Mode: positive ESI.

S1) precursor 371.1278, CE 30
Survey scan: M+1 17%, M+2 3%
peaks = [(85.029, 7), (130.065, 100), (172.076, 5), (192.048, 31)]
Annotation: Ion C16H23N2O6S+, likely [M+NH4]+ of C16H19NO6S; structure open. Likely class: Nucleoside and nucleotide analogues. Estimated probability 0.99. tR 2.8 min.
Possible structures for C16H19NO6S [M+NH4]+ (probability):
O=C(S)Cc1cn(C2OC(CO)C(O)C(O)C2O)c2ccccc12 (in silico) (16%)
O=C(Cc1c[nH]c2ccccc12)SC1OC(CO)C(O)C(O)C1O (11%)
something else (73%)
Peaks:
85.029: C4H5O2+
130.065: C9H8N+
172.076: C11H10NO+
192.048: C10H10NOS+

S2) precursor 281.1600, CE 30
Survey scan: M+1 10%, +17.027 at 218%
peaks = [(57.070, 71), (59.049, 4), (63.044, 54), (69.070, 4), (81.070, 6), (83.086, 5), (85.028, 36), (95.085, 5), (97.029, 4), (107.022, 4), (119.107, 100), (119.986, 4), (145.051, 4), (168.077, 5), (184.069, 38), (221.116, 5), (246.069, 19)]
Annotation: Ion C12H25O7+, likely [M+H]+ of C12H24O7; structure open. Estimated probability 0.95. tR 2.9 min.
Possible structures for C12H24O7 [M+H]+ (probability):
2-(2-butoxyethoxy)-6-(hydroxymethyl)oxane-3,4,5-triol, CCCCOCCOC1OC(CO)C(O)C(O)C1O (in silico) (22%)
something else (78%)
Peaks:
57.070: C4H9+
59.049: C3H7O+
63.044: C2H7O2+
69.070: C5H9+
81.070: C6H9+
83.086: C6H11+
85.028: C4H5O2+
95.085: C7H11+
97.029: C5H5O2+
119.107: C6H15O2+

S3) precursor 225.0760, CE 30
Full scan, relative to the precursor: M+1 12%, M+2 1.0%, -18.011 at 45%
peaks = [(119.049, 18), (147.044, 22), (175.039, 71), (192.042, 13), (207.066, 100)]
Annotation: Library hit: Sinapic acid; C11H12O5; [M+H]+; OC(=O)C=Cc1cc(OC)c(O)c(OC)c1. Compound class: Phenylpropanoids and polyketides / Cinnamic acids and derivatives. tR 3.0 min.
Peaks:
119.049: C8H7O+
147.044: C9H7O2+ coumaroyl acylium
175.039: C10H7O3+
192.042: C10H8O4+•
207.066: C11H11O4+

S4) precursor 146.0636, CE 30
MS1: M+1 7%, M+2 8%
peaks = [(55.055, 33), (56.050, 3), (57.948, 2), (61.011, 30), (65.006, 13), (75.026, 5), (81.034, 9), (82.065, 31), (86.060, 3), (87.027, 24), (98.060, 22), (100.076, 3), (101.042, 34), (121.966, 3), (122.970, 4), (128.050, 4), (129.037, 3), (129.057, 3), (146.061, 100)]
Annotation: No confident match or formula. tR 3.0 min.

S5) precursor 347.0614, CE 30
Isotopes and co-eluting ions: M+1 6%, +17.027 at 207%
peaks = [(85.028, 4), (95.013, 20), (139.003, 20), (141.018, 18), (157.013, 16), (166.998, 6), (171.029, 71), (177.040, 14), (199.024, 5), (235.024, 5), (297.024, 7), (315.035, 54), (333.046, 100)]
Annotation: Ion formula C13H15O11+; adduct and structure open. Estimated probability 0.93. tR 2.9 min.
Peaks:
85.028: C4H5O2+
95.013: C5H3O2+
141.018: C6H5O4+
157.013: C6H5O5+
171.029: C7H7O5+
177.040: C6H9O6+
199.024: C8H7O6+
235.024: C11H7O6+
297.024: C12H9O9+
315.035: C12H11O10+
333.046: C12H13O11+

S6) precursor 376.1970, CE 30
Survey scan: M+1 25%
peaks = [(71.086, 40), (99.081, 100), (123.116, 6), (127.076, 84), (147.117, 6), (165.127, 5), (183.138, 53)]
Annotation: Ion C17H30NO8+, likely [M+NH4]+ of C17H26O8; structure open. Estimated probability 0.74. tR 3.0 min.
Peaks:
71.086: C5H11+
99.081: C6H11O+
123.116: C9H15+
127.076: C7H11O2+
147.117: C11H15+
165.127: C11H17O+
183.138: C11H19O2+

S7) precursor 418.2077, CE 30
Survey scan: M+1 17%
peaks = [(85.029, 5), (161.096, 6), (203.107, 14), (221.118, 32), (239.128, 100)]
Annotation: Ion C19H32NO9+, likely [M+NH4]+ of C19H28O9; structure open. Estimated probability 0.99. tR 2.9 min.
Possible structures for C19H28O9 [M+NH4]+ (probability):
CC(=O)C=CC12OC1(C)C(=O)C(OC1OC(CO)C(O)C(O)C1O)CC2(C)C (21%)
Hexose +, CC1=CC(=O)CC(C)(C)C1(O)C=CC(=O)COC1OC(CO)C(O)C(O)C1O (8%)
CC(=O)C=CC12OC1(C)C(OC1OC(CO)C(O)C(O)C1O)C(=O)CC2(C)C (in silico) (6%)
something else (65%)
Peaks:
85.029: C4H5O2+
161.096: C11H13O+
203.107: C13H15O2+
221.118: C13H17O3+
239.128: C13H19O4+

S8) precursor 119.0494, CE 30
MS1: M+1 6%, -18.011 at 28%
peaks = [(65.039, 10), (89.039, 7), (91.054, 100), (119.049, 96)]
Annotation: Ion formula C8H7O+; adduct and structure open. Estimated probability 1.00. tR 2.9 min.
Peaks:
65.039: C5H5+
89.039: C7H5+
91.054: C7H7+
119.049: C8H7O+ (precursor)

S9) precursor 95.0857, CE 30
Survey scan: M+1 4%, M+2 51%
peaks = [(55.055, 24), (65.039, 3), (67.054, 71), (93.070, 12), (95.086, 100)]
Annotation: Ion formula C7H11+; adduct and structure open. May be an in-source fragment. Estimated probability 1.00. tR 3.1 min.
Peaks:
55.055: C4H7+
65.039: C5H5+
67.054: C5H7+
95.086: C7H11+ (precursor)

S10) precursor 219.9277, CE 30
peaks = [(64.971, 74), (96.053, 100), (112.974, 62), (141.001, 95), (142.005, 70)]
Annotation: Unknown. tR 3.1 min.

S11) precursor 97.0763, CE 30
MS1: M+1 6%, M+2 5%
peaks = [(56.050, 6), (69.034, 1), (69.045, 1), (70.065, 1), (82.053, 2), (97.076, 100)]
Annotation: Ion formula C5H9N2+; adduct and structure open. Estimated probability 1.00. tR 2.9 min.
Peaks:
56.050: C3H6N+
69.045: C3H5N2+
70.065: C4H8N+
97.076: C5H9N2+ (precursor)

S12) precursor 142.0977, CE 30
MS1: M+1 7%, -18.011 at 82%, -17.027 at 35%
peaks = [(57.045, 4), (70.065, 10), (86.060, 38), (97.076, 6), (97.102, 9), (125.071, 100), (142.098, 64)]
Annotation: Ion formula C6H12N3O+; adduct and structure open. Estimated probability 1.00. tR 2.9 min.
Peaks:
57.045: C2H5N2+
70.065: C4H8N+
86.060: C4H8NO+
97.076: C5H9N2+
125.071: C6H9N2O+
142.098: C6H12N3O+ (precursor)

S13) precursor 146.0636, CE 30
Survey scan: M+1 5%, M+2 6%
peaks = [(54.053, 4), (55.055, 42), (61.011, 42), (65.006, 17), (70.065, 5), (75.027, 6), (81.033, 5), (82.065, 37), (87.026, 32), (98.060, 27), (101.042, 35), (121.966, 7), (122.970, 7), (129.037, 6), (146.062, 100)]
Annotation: No confident match or formula. tR 2.9 min.

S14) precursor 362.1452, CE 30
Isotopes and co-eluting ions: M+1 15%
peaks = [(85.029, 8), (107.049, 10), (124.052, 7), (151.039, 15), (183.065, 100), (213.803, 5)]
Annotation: Ion formula C15H24NO9+; adduct and structure open. Likely class: Tannins. Estimated probability 1.00. tR 2.8 min.
Peaks:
85.029: C4H5O2+
107.049: C7H7O+
151.039: C8H7O3+
183.065: C9H11O4+

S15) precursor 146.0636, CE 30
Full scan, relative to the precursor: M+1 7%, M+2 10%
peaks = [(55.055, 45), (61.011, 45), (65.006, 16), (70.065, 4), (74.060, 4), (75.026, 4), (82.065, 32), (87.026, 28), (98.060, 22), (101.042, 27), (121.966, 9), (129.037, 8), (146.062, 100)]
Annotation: Unassigned. tR 2.8 min.

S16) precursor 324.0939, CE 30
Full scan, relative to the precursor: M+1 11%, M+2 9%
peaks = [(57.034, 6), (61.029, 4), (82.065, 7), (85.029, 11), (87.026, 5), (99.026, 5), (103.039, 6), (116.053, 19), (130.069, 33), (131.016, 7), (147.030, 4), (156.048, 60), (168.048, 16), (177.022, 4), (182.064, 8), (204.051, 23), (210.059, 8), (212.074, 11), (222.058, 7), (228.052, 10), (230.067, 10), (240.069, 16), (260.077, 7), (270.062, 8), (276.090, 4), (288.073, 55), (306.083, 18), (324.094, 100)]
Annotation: Ion C12H22NO5S2+, likely [M+H]+ of C12H21NO5S2; structure open. Estimated probability 0.97. tR 2.9 min.
Peaks:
57.034: C3H5O+
61.029: C2H5O2+
82.065: C5H8N+
85.029: C4H5O2+
87.026: C4H7S+
99.026: C5H7S+
103.039: C4H7O3+
116.053: C5H10NS+
130.069: C6H12NS+
131.016: C5H7O2S+
156.048: C7H10NOS+
168.048: C8H10NOS+
177.022: C6H9O4S+
182.064: C9H12NOS+
204.051: C8H14NOS2+
210.059: C10H12NO2S+
212.074: C10H14NO2S+
222.058: C11H12NO2S+
228.052: C10H14NOS2+
230.067: C10H16NOS2+
240.069: C11H14NO3S+
260.077: C11H18NO2S2+
270.062: C12H16NO2S2+
276.090: C11H18NO5S+
288.073: C12H18NO3S2+
306.083: C12H20NO4S2+
324.094: C12H22NO5S2+ (precursor)

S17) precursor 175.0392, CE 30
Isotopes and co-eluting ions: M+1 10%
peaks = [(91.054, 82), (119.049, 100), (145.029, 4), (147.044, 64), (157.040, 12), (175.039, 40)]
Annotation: Ion formula C10H7O3+; adduct and structure open. May be an in-source fragment. Estimated probability 1.00. tR 3.0 min.
Peaks:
91.054: C7H7+
119.049: C8H7O+
145.029: C9H5O2+
147.044: C9H7O2+
175.039: C10H7O3+ (precursor)

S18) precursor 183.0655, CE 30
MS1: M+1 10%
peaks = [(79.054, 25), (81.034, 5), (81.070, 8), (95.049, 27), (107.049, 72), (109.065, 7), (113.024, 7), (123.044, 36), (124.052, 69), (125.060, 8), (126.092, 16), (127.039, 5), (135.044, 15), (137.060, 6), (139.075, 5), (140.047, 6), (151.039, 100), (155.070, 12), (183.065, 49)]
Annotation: Ion C9H11O4+, likely [M+H]+ of C9H10O4; structure open. Estimated probability 0.97. tR 2.8 min.
Peaks:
79.054: C6H7+
81.034: C5H5O+
81.070: C6H9+
95.049: C6H7O+
107.049: C7H7O+
109.065: C7H9O+
113.024: C5H5O3+
123.044: C7H7O2+
124.052: C7H8O2+•
125.060: C7H9O2+
127.039: C6H7O3+
135.044: C8H7O2+
137.060: C8H9O2+
139.075: C8H11O2+
151.039: C8H7O3+
155.070: C8H11O3+
183.065: C9H11O4+ (precursor)

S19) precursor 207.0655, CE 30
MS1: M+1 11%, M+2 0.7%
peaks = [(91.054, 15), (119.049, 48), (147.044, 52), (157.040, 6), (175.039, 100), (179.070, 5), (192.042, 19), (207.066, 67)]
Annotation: Ion formula C11H11O4+; adduct and structure open. Likely class: Cinnamic acids and derivatives. May be an in-source fragment. Estimated probability 1.00. tR 2.9 min.
Peaks:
91.054: C7H7+
119.049: C8H7O+
147.044: C9H7O2+
175.039: C10H7O3+
179.070: C10H11O3+
192.042: C10H8O4+•
207.066: C11H11O4+ (precursor)

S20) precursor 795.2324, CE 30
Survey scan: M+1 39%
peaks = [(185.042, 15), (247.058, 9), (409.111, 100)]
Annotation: Ion formula C34H44NaO20+; adduct and structure open. Estimated probability 0.97. tR 3.0 min.
Peaks:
185.042: C6H10NaO5+
247.058: C11H12NaO5+
409.111: C17H22NaO10+

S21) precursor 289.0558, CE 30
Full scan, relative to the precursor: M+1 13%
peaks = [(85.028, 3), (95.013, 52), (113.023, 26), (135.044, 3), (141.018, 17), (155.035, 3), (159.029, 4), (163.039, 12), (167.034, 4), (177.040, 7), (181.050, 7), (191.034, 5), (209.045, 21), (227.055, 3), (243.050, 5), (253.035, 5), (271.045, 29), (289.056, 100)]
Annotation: Ion formula C11H13O9+; adduct and structure open. Estimated probability 0.96. tR 3.0 min.
Peaks:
85.028: C4H5O2+
95.013: C5H3O2+
113.023: C5H5O3+
135.044: C8H7O2+
141.018: C6H5O4+
155.035: C7H7O4+
159.029: C6H7O5+
163.039: C9H7O3+
167.034: C8H7O4+
177.040: C6H9O6+
181.050: C9H9O4+
191.034: C10H7O4+
209.045: C10H9O5+
227.055: C10H11O6+
243.050: C10H11O7+
253.035: C11H9O7+
271.045: C11H11O8+
289.056: C11H13O9+ (precursor)

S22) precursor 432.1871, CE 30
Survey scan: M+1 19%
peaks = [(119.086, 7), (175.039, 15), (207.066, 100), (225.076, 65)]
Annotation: Ion C19H30NO10+, likely [M+NH4]+ of C19H26O10; structure open. Estimated probability 0.97. tR 3.0 min.
Possible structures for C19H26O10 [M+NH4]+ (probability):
CCOC1OC(COC(=O)C=Cc2cc(OC)c(O)c(OC)c2)C(O)C(O)C1O (in silico) (13%)
CCOC1OC(CO)C(O)C(O)C1OC(=O)C=Cc1cc(OC)c(O)c(OC)c1 (5%)
something else (82%)
Peaks:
119.086: C9H11+
175.039: C10H7O3+
207.066: C11H11O4+
225.076: C11H13O5+

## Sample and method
Organism: Arabidopsis thaliana
Acquired on: Thermo Q Exactive HF hybrid Orbitrap
This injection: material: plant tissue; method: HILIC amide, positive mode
Dataset: Arabidopsis Nit1 knockout metabolomics
